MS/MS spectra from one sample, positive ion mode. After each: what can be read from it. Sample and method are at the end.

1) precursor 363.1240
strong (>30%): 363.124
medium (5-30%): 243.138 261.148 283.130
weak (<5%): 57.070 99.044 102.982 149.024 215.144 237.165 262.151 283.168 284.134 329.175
C17H24NaO5S+; most likely C17H24O5S as [M+Na]+. No structure assigned. Another ion of the same compound would help confirm this. Confidence 0.90. It comes off at 230 s.

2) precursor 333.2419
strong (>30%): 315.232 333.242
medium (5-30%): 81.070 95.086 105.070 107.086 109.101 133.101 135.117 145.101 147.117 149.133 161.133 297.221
C21H33O3+; most likely C21H32O3 as [M+H]+. No structure assigned. Confidence 0.86. It comes off at 226 s.
Structure candidates for C21H32O3 [M+H]+, most likely first: Alfaxalone, CC(=O)C1CCC2C3CCC4CC(O)CCC4(C)C3C(=O)CC12C 30%; CC(=O)C1=CCC2C3CCC4CC(O)C(O)CC4(C)C3CCC12C 13%; 21-Hydroxypregnenolone, CC12CCC(O)CC1=CCC1C2CCC2(C)C(C(=O)CO)CCC12 12%; CC(=O)C1CCC2C3CC(O)=C4CC(O)CCC4(C)C3CCC12C 8%; not listed 37%

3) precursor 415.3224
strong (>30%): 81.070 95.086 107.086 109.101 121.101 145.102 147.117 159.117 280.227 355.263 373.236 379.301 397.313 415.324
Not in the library, but it fragments like zymosterone (CC(C)=CCCC(C)C1CCC2C3=C(CCC21C)C1(C)CCC(=O)CC1CC3) offset by +31.9898 = +O2. So [M+H]+ of C27H42O3. Treat the relationship as a lead only. It comes off at 233 s.

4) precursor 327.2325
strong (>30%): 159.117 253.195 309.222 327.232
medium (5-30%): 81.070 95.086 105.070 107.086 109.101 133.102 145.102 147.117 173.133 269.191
Composition C22H31O2+; not identified further. Confidence 1.00. It comes off at 245 s.

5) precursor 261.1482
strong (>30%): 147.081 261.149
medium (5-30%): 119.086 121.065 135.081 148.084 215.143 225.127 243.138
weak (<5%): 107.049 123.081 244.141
Main product ions: 243.138 C16H19O2+, 147.081 C10H11O+. Composition C16H21O3+; not identified further. Confidence 1.00. It comes off at 238 s.

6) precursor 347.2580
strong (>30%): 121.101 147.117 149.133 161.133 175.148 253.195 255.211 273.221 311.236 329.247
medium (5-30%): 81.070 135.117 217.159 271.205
Fragments: 329.247 C22H33O2+, 311.236 C22H31O+, 255.211 C19H27+, 253.195 C19H25+. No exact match. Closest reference: a known compound, CC(C=CC(=O)O)C1CCC2C3CCC4CC(O)CCC4(C)C3CC(O)C12C ([M+H-H2O]+ 373.2737), shifted by -26.0157 (-C2H2). That gives C22H35O3+. The link is tentative. It comes off at 233 s.

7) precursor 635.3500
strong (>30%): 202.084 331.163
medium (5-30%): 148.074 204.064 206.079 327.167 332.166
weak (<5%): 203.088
Unknown. It comes off at 227 s.

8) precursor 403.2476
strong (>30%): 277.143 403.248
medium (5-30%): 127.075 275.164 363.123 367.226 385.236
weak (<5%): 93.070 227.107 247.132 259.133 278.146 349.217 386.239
Peaks explained: 385.236 C24H33O4+, 367.226 C24H31O3+, 277.143 C16H21O4+, 275.164 C17H23O3+. Composition C24H35O5+; not identified further. Confidence 1.00. It comes off at 229 s.

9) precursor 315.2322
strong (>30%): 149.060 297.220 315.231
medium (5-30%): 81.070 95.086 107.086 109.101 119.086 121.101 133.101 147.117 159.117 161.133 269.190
Composition C21H31O2+; not identified further. Confidence 1.00. It comes off at 224 s.

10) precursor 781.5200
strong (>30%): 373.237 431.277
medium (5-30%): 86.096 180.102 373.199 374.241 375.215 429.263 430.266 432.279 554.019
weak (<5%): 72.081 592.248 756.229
No confident match or formula. It comes off at 236 s.

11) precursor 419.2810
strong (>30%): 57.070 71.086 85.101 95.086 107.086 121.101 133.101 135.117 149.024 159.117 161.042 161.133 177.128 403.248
Fragment formulas: 149.024 C8H5O3+, 71.086 C5H11+. Composition C25H39O5+; not identified further. Confidence 0.98. It comes off at 225 s.

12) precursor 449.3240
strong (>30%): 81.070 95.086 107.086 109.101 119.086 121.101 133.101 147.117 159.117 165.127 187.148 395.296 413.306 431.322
Fragments: 413.306 C27H41O3+, 395.296 C27H39O2+, 165.127 C11H17O+, 109.101 C8H13+, 95.086 C7H11+, 81.070 C6H9+. Composition C27H45O5+; not identified further. Confidence 1.00. It comes off at 227 s.

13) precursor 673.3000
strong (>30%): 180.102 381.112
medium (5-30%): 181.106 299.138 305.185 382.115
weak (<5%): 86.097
Unassigned. It comes off at 229 s.

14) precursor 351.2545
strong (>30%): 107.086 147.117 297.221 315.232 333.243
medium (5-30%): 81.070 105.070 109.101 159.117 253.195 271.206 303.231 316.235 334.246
Fragment formulas: 333.243 C21H33O3+, 315.232 C21H31O2+, 147.117 C11H15+. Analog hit: aphidicolin | CC1(CO)C(O)CCC2(C)C1CCC1CC3CC12CCC3(O)CO | [M+H-H2O]+ | delta +30.0106 | +CH2O. Ion formula C21H35O4+. The link is tentative. It comes off at 235 s.

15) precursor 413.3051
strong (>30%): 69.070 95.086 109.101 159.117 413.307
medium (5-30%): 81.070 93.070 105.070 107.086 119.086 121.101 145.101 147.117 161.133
Main product ions: 159.117 C12H15+, 109.101 C8H13+, 107.086 C8H11+, 95.086 C7H11+, 81.070 C6H9+, 69.070 C5H9+. Composition C27H41O3+; not identified further. Confidence 1.00. It comes off at 243 s.

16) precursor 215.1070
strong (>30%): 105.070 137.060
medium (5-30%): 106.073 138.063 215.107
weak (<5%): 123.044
Composition C14H15O2+; not identified further. Confidence 1.00. It comes off at 240 s.

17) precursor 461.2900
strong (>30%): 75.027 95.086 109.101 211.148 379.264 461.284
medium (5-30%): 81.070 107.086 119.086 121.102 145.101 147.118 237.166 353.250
Fragments: 379.264 C26H35O2+, 109.101 C8H13+. Composition C27H41O6+; not identified further. Confidence 0.95. It comes off at 239 s.

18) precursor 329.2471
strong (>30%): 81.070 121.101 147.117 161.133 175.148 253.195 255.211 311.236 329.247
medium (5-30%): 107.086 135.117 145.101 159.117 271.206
Fragments: 311.236 C22H31O+, 255.211 C19H27+. Composition C22H33O2+; not identified further. Confidence 1.00. It comes off at 233 s.

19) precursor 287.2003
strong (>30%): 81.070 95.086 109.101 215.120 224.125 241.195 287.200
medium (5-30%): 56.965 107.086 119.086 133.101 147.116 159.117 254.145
Fragments: 241.195 C18H25+, 109.101 C8H13+, 95.086 C7H11+, 81.070 C6H9+. Composition C19H27O2+; not identified further. Confidence 1.00. It comes off at 229 s.

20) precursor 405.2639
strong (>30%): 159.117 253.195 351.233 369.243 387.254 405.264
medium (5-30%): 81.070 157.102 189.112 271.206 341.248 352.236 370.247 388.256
C24H37O5+; most likely C24H36O5 as [M+H]+. No structure assigned. Likely class: Steroids and steroid derivatives. Confidence 0.88. It comes off at 241 s.
Structure candidates for C24H36O5 [M+H]+, most likely first: CC12CCC(O)CC1(O)CCC1C2CCC2(C)C(C3CCC(=O)OC3)CC3OC312 6%; 6,7-diketolithocholic acid, CC(CCC(=O)O)C1CCC2C3C(=O)C(=O)C4CC(O)CCC4(C)C3CCC12C 3%; 2beta,3beta-Dihydroxy-6-oxo-5alpha-chol-7-en-24-oic acid, CC(CCC(=O)O)C1CCC2C3=CC(=O)C4CC(O)C(O)CC4(C)C3CCC21C 3%; not listed 88%

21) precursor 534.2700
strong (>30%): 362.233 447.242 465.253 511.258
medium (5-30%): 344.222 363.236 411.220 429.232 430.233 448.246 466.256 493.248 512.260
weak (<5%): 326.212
Unknown. It comes off at 234 s.

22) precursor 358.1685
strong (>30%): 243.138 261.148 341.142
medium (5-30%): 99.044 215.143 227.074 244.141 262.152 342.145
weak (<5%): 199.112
C17H28NO5S+; most likely C17H24O5S as [M+NH4]+. No structure assigned. Confidence 0.97. It comes off at 229 s.

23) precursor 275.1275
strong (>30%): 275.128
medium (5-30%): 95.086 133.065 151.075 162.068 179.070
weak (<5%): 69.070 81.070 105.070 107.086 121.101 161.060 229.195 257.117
Composition C16H19O4+; not identified further. Confidence 1.00. It comes off at 230 s.

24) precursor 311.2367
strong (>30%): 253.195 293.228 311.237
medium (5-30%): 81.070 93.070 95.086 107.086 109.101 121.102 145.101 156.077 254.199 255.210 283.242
Assigned ions: 293.228 C22H29+, 253.195 C19H25+, 81.070 C6H9+. Tentative composition C22H31O+. Confidence 0.50. It comes off at 239 s.
Structure candidates, most likely first: CC(C=O)C1CCC2C3=CC=C4CC(O)CCC4(C)C3CCC21C as [M+H-H2O]+ 29%; CC(C=O)C1CCC2C3C(O)C=C4CC(O)CCC4(C)C3CCC12C as [M+H-2H2O]+ 6%; CC(C(=O)O)C1CCC2C3CCC4=CCC=CC4(C)C3CCC12C as [M+H-H2O]+ 6%; not listed 59%

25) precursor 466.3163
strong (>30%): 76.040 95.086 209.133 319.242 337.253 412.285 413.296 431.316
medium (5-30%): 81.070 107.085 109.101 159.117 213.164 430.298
Fragment formulas: 412.285 C26H38NO3+, 337.253 C24H33O+, 95.086 C7H11+. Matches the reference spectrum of glycocholic acid. Formula C26H43NO6, ion [M+H]+, structure C12CC(O)CCC1(C)C1CC(O)C3(C)C(C(C)CCC(=O)NCC(=O)O)CCC3C1C(O)C2. It comes off at 234 s.

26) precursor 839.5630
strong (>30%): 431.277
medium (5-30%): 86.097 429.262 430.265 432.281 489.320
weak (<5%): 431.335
Composition C48H80NaO10+; not identified further. Confidence 1.00. It comes off at 236 s.

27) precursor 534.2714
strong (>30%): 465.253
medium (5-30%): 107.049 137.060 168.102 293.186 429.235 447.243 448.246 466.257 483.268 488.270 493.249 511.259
No confident match or formula. It comes off at 245 s.

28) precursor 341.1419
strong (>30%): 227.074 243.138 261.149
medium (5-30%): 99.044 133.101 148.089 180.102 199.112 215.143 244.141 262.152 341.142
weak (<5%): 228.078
Composition C17H25O5S+; not identified further. Another ion of the same compound would help confirm this. Confidence 0.92. It comes off at 230 s.

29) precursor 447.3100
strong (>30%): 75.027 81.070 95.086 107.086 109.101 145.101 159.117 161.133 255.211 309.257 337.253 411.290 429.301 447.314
Composition C27H43O5+; not identified further. Confidence 1.00. It comes off at 237 s.

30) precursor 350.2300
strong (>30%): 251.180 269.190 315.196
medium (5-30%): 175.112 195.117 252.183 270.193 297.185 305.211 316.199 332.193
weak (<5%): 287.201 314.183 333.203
C20H32NO4+; most likely C20H28O4 as [M+NH4]+. No structure assigned. Confidence 0.98. It comes off at 240 s.

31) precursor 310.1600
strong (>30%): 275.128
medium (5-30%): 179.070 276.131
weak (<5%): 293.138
Unassigned. It comes off at 231 s.

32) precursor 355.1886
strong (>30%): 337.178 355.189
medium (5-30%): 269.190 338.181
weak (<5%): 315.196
Composition C20H28NaO4+; not identified further. Confidence 0.99. It comes off at 240 s.

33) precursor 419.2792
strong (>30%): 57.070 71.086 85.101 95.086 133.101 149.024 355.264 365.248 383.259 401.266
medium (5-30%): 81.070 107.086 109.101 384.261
Tentative composition C25H39O5+. Confidence 0.53. It comes off at 246 s.

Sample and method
Organism: Rattus norvegicus
Mass spectrometer: Q Exactive
Material: feces
Study: ONR RatStudy
Repository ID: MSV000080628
